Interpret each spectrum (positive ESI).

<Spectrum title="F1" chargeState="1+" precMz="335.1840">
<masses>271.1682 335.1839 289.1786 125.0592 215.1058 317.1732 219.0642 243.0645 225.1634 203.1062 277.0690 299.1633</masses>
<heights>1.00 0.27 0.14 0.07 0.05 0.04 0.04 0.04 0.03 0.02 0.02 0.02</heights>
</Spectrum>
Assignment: Tentative composition C19H27O5+. Confidence 0.74. It comes off at 381 s.
Peak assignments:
125.0592: C7H9O2+
215.1058: C14H15O2+
271.1682: C18H23O2+ (loss of CH2O2 + H2O)
289.1786: C18H25O3+ (loss of CH2O2)
335.1839: C19H27O5+ precursor

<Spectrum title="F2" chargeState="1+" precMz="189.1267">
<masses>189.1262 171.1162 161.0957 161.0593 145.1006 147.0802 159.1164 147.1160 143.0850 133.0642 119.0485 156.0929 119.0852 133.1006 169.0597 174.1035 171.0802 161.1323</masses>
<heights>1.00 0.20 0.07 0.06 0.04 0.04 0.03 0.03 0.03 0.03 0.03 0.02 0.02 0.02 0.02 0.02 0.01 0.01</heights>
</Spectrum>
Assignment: Ion formula C13H17O+; adduct and structure open. Confidence 1.00. It comes off at 381 s.
Peak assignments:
119.0485: C8H7O+ (loss of C5H10)
119.0852: C9H11+ (loss of C4H6O)
133.0642: C9H9O+ (loss of C4H8)
133.1006: C10H13+ (loss of C3H4O)
143.0850: C11H11+ (loss of C2H6O)
145.1006: C11H13+ (loss of C2H4O)
147.0802: C10H11O+ (loss of C3H6)
147.1160: C11H15+ (loss of C2H2O)
156.0929: C12H12+•
159.1164: C12H15+ (loss of CH2O)
161.0957: C11H13O+ (loss of C2H4)
161.1323: C12H17+ (loss of CO)
171.1162: C13H15+ (loss of H2O)
189.1262: C13H17O+ precursor

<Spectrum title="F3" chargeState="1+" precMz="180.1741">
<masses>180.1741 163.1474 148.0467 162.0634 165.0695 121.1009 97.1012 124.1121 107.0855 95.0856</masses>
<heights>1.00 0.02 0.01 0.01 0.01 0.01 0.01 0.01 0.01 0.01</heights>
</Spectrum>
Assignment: Ion formula C12H22N+; adduct and structure open. May be an in-source fragment. Confidence 1.00. It comes off at 385 s.
Peak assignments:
95.0856: C7H11+ (loss of C5H11N)
97.1012: C7H13+ (loss of C5H9N)
107.0855: C8H11+ (loss of C4H11N)
121.1009: C9H13+ (loss of C3H9N)
124.1121: C8H14N+ (loss of C4H8)
163.1474: C12H19+ (loss of NH3)
180.1741: C12H22N+ precursor

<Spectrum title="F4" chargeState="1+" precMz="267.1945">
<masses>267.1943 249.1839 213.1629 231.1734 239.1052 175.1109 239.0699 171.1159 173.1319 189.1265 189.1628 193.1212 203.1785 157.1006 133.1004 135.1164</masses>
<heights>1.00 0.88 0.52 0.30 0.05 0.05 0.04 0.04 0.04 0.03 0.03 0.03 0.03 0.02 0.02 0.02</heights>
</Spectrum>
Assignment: Ion formula C16H27O3+; adduct and structure open. Confidence 1.00. It comes off at 391 s.
Peak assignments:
171.1159: C13H15+ (loss of C3H12O3)
173.1319: C13H17+ (loss of C3H10O3)
213.1629: C16H21+ (loss of 3 H2O)
231.1734: C16H23O+ (loss of 2 H2O)
249.1839: C16H25O2+ (loss of H2O)
267.1943: C16H27O3+ precursor

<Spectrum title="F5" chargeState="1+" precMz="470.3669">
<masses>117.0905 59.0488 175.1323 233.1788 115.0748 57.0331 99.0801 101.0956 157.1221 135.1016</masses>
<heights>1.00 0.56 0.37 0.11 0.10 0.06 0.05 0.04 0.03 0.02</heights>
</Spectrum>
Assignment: Likely formula C23H48O8 ([M+NH4]+, ion C23H52NO8+). Likely class: Organooxygen compounds. Confidence 0.97. It comes off at 392 s.
Peak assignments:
57.0331: C3H5O+
59.0488: C3H7O+
99.0801: C6H11O+
115.0748: C6H11O2+
117.0905: C6H13O2+
175.1323: C9H19O3+
Chance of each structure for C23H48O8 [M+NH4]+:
CCOCC(C)OCC(C)OCC(C)OCC(C)OCC(C)OCC(C)OCC(C)O 0.19
CCOC(C)COC(C)COC(C)COC(C)COC(C)COC(C)COC(C)CO 0.18
something else 0.63

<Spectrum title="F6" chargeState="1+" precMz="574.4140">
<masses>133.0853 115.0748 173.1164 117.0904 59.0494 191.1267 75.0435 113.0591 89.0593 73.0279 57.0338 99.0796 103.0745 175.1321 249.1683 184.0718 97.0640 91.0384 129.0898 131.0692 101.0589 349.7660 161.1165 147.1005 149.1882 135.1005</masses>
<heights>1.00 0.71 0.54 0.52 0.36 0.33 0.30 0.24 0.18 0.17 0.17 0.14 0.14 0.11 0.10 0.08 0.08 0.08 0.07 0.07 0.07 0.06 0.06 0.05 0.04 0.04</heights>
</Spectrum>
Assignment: Likely formula C27H56O11 ([M+NH4]+, ion C27H60NO11+). Confidence 0.96. It comes off at 393 s.
Peak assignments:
57.0338: C3H5O+
59.0494: C3H7O+
73.0279: C3H5O2+
75.0435: C3H7O2+
89.0593: C4H9O2+
91.0384: C3H7O3+
97.0640: C6H9O+
99.0796: C6H11O+
101.0589: C5H9O2+
103.0745: C5H11O2+
113.0591: C6H9O2+
115.0748: C6H11O2+
117.0904: C6H13O2+
129.0898: C7H13O2+
131.0692: C6H11O3+
133.0853: C6H13O3+
135.1005: C6H15O3+
147.1005: C7H15O3+
161.1165: C8H17O3+
173.1164: C9H17O3+
175.1321: C9H19O3+
191.1267: C9H19O4+
249.1683: C12H25O5+

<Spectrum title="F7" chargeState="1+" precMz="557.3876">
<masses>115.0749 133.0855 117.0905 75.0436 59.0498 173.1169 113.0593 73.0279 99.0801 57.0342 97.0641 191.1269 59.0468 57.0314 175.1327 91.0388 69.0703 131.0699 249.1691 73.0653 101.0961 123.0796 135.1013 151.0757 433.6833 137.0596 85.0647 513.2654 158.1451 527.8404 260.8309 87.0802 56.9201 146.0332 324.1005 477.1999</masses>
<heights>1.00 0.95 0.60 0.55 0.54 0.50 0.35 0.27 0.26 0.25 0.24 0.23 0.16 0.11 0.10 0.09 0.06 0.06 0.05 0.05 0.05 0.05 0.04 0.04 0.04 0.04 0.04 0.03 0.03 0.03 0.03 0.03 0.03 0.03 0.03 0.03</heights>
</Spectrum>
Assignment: Likely formula C27H56O11 ([M+H]+, ion C27H57O11+). Confidence 0.97. It comes off at 394 s.
Peak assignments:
57.0342: C3H5O+
59.0498: C3H7O+
69.0703: C5H9+
73.0279: C3H5O2+
73.0653: C4H9O+
75.0436: C3H7O2+
91.0388: C3H7O3+
97.0641: C6H9O+
99.0801: C6H11O+
101.0961: C6H13O+
113.0593: C6H9O2+
115.0749: C6H11O2+
117.0905: C6H13O2+
123.0796: C8H11O+
131.0699: C6H11O3+
133.0855: C6H13O3+
135.1013: C6H15O3+
173.1169: C9H17O3+
175.1327: C9H19O3+
191.1269: C9H19O4+
249.1691: C12H25O5+

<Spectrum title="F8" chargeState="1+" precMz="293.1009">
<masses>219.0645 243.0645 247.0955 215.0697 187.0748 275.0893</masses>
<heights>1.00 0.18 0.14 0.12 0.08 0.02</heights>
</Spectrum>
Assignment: Likely formula C15H16O6 ([M+H]+, ion C15H17O6+). Confidence 0.95. It comes off at 395 s.
Peak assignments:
187.0748: C12H11O2+
215.0697: C13H11O3+ (loss of C2H6O3)
219.0645: C12H11O4+ (loss of C3H6O2)
243.0645: C14H11O4+ (loss of CH6O2)
247.0955: C14H15O4+ (loss of CH2O2)
Chance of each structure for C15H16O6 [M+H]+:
COC(=O)CCCC1=CC2=CC(=O)C(C)(O)C(=O)C2=CO1 0.13
COc1cc2oc(C)cc(=O)c2c(O)c1CC(C)C(=O)O 0.03
something else 0.84

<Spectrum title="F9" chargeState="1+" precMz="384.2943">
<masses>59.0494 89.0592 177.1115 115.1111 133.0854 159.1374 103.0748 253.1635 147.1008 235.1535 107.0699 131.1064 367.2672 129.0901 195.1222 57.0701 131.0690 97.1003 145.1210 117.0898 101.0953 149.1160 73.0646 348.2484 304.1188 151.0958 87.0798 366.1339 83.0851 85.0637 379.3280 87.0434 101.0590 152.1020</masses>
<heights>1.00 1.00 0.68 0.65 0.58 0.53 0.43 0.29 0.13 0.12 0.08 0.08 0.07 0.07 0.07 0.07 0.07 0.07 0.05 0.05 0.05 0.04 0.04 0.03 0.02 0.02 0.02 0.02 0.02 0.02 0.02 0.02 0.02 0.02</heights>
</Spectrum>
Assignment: Likely formula C18H38O7 ([M+NH4]+, ion C18H42NO7+). Likely class: Organooxygen compounds. Confidence 0.96. It comes off at 405 s.
Peak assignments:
57.0701: C4H9+
59.0494: C3H7O+
73.0646: C4H9O+
89.0592: C4H9O2+
97.1003: C7H13+
101.0953: C6H13O+
103.0748: C5H11O2+
107.0699: C4H11O3+
115.1111: C7H15O+
117.0898: C6H13O2+
129.0901: C7H13O2+
131.0690: C6H11O3+
131.1064: C7H15O2+
133.0854: C6H13O3+
145.1210: C8H17O2+
147.1008: C7H15O3+
149.1160: C7H17O3+
159.1374: C9H19O2+
177.1115: C8H17O4+
195.1222: C8H19O5+
253.1635: C11H25O6+
367.2672: C18H39O7+ (loss of NH3)

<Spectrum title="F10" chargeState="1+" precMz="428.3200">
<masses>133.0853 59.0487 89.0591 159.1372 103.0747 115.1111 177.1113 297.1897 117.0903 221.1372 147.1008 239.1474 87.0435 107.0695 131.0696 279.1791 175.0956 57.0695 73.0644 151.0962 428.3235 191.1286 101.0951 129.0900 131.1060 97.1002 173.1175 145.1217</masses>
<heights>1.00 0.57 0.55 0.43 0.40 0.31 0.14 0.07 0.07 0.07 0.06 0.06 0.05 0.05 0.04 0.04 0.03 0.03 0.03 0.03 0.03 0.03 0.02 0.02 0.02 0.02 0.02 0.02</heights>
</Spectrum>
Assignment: Likely formula C20H42O8 ([M+NH4]+, ion C20H46NO8+). Likely class: Organooxygen compounds. Confidence 0.95. It comes off at 411 s.
Peak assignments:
59.0487: C3H7O+
87.0435: C4H7O2+
89.0591: C4H9O2+
103.0747: C5H11O2+
107.0695: C4H11O3+
115.1111: C7H15O+
117.0903: C6H13O2+
133.0853: C6H13O3+
147.1008: C7H15O3+
159.1372: C9H19O2+
177.1113: C8H17O4+
221.1372: C10H21O5+
239.1474: C10H23O6+
297.1897: C13H29O7+
428.3235: C20H46NO8+ precursor

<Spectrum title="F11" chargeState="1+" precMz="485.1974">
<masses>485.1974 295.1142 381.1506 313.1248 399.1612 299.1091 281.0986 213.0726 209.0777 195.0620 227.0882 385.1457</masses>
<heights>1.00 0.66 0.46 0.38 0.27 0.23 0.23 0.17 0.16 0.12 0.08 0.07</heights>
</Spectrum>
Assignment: Likely formula C21H34O11 ([M+Na]+, ion C21H34NaO11+). Likely class: Carboxylic acids and derivatives. Confidence 1.00. It comes off at 411 s.
Peak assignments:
195.0620: C8H12NaO4+
209.0777: C9H14NaO4+
213.0726: C8H14NaO5+
227.0882: C9H16NaO5+
281.0986: C12H18NaO6+
295.1142: C13H20NaO6+
299.1091: C12H20NaO7+
313.1248: C13H22NaO7+
381.1506: C17H26NaO8+
385.1457: C16H26NaO9+
399.1612: C17H28NaO9+ (loss of C4H6O2)
485.1974: C21H34NaO11+ precursor
Chance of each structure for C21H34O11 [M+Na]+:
COC(=O)CC(C)OC(=O)CC(C)OC(=O)CC(C)OC(=O)CC(C)OC(=O)CC(C)O (in silico) 0.20
something else 0.80

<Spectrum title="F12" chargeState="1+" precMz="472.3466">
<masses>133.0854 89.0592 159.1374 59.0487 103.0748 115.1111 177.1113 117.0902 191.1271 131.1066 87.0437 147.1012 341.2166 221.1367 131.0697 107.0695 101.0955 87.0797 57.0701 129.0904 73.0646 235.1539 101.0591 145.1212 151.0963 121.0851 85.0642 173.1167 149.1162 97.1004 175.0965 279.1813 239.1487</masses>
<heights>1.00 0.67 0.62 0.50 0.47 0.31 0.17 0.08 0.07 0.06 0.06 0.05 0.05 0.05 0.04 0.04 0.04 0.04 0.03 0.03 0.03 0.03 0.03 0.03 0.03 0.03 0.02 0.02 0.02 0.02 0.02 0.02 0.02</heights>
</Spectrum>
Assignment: Likely formula C22H46O9 ([M+NH4]+, ion C22H50NO9+). Likely class: Organooxygen compounds. Confidence 0.96. It comes off at 418 s.
Peak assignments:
59.0487: C3H7O+
87.0437: C4H7O2+
89.0592: C4H9O2+
103.0748: C5H11O2+
115.1111: C7H15O+
117.0902: C6H13O2+
131.1066: C7H15O2+
133.0854: C6H13O3+
147.1012: C7H15O3+
159.1374: C9H19O2+
177.1113: C8H17O4+
191.1271: C9H19O4+
221.1367: C10H21O5+

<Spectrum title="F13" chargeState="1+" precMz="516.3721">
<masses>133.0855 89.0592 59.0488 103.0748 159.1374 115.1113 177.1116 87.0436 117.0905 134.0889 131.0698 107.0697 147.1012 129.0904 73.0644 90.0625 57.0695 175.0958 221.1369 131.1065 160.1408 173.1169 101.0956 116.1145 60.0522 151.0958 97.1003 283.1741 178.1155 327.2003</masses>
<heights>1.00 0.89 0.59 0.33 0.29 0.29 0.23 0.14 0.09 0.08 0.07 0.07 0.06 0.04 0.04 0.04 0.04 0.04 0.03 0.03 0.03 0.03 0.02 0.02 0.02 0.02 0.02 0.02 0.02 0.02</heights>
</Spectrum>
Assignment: Likely formula C24H50O10 ([M+NH4]+, ion C24H54NO10+). Likely class: Organooxygen compounds. Confidence 0.97. It comes off at 420 s.
Peak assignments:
59.0488: C3H7O+
87.0436: C4H7O2+
89.0592: C4H9O2+
103.0748: C5H11O2+
107.0697: C4H11O3+
115.1113: C7H15O+
117.0905: C6H13O2+
129.0904: C7H13O2+
131.0698: C6H11O3+
133.0855: C6H13O3+
147.1012: C7H15O3+
159.1374: C9H19O2+
177.1116: C8H17O4+

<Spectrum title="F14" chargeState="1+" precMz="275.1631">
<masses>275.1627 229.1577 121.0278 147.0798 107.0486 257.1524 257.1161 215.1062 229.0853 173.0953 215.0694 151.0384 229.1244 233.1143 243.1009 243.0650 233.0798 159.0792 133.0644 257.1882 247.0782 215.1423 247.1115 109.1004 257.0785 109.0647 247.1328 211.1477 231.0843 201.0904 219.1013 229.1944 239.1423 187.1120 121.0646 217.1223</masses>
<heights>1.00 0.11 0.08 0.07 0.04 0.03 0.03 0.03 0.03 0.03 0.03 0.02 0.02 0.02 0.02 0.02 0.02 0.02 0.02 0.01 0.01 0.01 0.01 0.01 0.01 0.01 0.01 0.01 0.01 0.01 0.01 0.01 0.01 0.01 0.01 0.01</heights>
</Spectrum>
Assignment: Likely formula C17H22O3 ([M+H]+, ion C17H23O3+). Confidence 0.96. It comes off at 422 s.
Peak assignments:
107.0486: C7H7O+
109.0647: C7H9O+
109.1004: C8H13+
121.0278: C7H5O2+
121.0646: C8H9O+
133.0644: C9H9O+
147.0798: C10H11O+
151.0384: C8H7O3+
159.0792: C11H11O+
173.0953: C12H13O+
201.0904: C13H13O2+ (loss of C4H10O)
211.1477: C16H19+ (loss of CH2O2 + H2O)
215.1062: C14H15O2+ (loss of C3H8O)
215.1423: C15H19O+ (loss of C2H4O2)
217.1223: C14H17O2+ (loss of C3H6O)
219.1013: C13H15O3+ (loss of C4H8)
229.1577: C16H21O+ (loss of CH2O2)
239.1423: C17H19O+ (loss of 2 H2O)
247.1328: C15H19O3+ (loss of C2H4)
257.1524: C17H21O2+ (loss of H2O)
275.1627: C17H23O3+ precursor
Chance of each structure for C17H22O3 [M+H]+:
Podocarpic acid, CC1(C(=O)O)CCCC2(C)c3cc(O)ccc3CCC12 0.40
13-Hydroxy-8,11,13-podocarpatrien-18-oic acid, CC1(C(=O)O)CCCC2(C)c3ccc(O)cc3CCC12 0.09
something else 0.51

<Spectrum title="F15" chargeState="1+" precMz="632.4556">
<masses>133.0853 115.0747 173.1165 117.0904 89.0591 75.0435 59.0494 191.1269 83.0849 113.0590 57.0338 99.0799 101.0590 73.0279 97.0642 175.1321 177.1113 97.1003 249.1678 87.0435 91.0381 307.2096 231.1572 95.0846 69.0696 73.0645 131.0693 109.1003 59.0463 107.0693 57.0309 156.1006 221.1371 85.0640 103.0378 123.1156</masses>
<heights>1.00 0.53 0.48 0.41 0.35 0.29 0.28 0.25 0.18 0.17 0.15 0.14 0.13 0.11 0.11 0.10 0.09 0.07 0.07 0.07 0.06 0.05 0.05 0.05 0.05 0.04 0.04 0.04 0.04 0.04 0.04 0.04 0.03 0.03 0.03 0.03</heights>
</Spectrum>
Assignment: Likely formula C30H62O12 ([M+NH4]+, ion C30H66NO12+). Confidence 0.92. It comes off at 423 s.
Peak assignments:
57.0338: C3H5O+
59.0494: C3H7O+
69.0696: C5H9+
73.0279: C3H5O2+
73.0645: C4H9O+
75.0435: C3H7O2+
83.0849: C6H11+
87.0435: C4H7O2+
89.0591: C4H9O2+
91.0381: C3H7O3+
95.0846: C7H11+
97.0642: C6H9O+
97.1003: C7H13+
99.0799: C6H11O+
101.0590: C5H9O2+
109.1003: C8H13+
113.0590: C6H9O2+
115.0747: C6H11O2+
117.0904: C6H13O2+
131.0693: C6H11O3+
133.0853: C6H13O3+
173.1165: C9H17O3+
175.1321: C9H19O3+
177.1113: C8H17O4+
191.1269: C9H19O4+
231.1572: C12H23O4+
249.1678: C12H25O5+
307.2096: C15H31O6+

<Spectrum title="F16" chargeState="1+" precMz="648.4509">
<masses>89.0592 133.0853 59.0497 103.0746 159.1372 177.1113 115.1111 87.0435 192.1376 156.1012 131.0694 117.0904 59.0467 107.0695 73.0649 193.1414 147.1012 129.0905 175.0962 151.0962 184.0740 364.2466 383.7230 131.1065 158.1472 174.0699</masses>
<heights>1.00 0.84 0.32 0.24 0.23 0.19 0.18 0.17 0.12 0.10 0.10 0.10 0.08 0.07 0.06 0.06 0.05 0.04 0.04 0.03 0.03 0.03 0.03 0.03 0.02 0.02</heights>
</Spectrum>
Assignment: Likely formula C30H62O13 ([M+NH4]+, ion C30H66NO13+). Confidence 0.95. It comes off at 432 s.
Peak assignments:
59.0497: C3H7O+
73.0649: C4H9O+
87.0435: C4H7O2+
89.0592: C4H9O2+
103.0746: C5H11O2+
107.0695: C4H11O3+
115.1111: C7H15O+
117.0904: C6H13O2+
129.0905: C7H13O2+
131.0694: C6H11O3+
133.0853: C6H13O3+
147.1012: C7H15O3+
156.1012: C8H14NO2+
159.1372: C9H19O2+
177.1113: C8H17O4+
192.1376: C12H18NO+

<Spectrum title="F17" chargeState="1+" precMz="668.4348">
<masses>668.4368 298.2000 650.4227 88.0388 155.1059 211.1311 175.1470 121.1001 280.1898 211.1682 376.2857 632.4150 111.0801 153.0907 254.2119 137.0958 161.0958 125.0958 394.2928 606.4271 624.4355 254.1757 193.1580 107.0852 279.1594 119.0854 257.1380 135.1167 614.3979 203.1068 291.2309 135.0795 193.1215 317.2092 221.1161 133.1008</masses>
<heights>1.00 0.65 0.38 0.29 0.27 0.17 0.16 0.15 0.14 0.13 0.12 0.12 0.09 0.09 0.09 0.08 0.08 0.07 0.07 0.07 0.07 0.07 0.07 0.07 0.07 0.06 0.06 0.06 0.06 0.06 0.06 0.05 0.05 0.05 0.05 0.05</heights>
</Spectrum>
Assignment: Ion formula C36H62NO10+; adduct and structure open. Confidence 0.93. It comes off at 439 s.
Peak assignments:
88.0388: C3H6NO2+
107.0852: C8H11+
111.0801: C7H11O+
119.0854: C9H11+
121.1001: C9H13+
125.0958: C8H13O+
133.1008: C10H13+
135.0795: C9H11O+
135.1167: C10H15+
137.0958: C9H13O+
153.0907: C9H13O2+
155.1059: C9H15O2+
161.0958: C11H13O+
175.1470: C13H19+
193.1215: C12H17O2+
193.1580: C13H21O+
211.1311: C12H19O3+
211.1682: C13H23O2+
221.1161: C13H17O3+
257.1380: C13H21O5+
280.1898: C16H26NO3+
291.2309: C19H31O2+
298.2000: C16H28NO4+
317.2092: C20H29O3+
394.2928: C23H40NO4+
650.4227: C36H60NO9+ (loss of H2O)
668.4368: C36H62NO10+ precursor

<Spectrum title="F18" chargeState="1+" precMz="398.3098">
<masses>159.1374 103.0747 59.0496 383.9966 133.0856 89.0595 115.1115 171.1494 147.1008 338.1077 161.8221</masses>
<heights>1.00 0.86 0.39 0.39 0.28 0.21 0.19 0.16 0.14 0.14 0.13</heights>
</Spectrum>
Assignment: Likely formula C19H40O7 ([M+NH4]+, ion C19H44NO7+). Likely class: Organooxygen compounds. Confidence 0.98. It comes off at 443 s.
Peak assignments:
59.0496: C3H7O+
89.0595: C4H9O2+
103.0747: C5H11O2+
115.1115: C7H15O+
133.0856: C6H13O3+
147.1008: C7H15O3+
159.1374: C9H19O2+

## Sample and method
Source given for the study: environmental samples
Acquired on: LTQ Orbitrap Elite
Setting: coastal air
Latitude and longitude as deposited: 32.54 N, 117.12 W
Site: Border Field
Method: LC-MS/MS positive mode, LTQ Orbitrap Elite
Material: aerosol
Study: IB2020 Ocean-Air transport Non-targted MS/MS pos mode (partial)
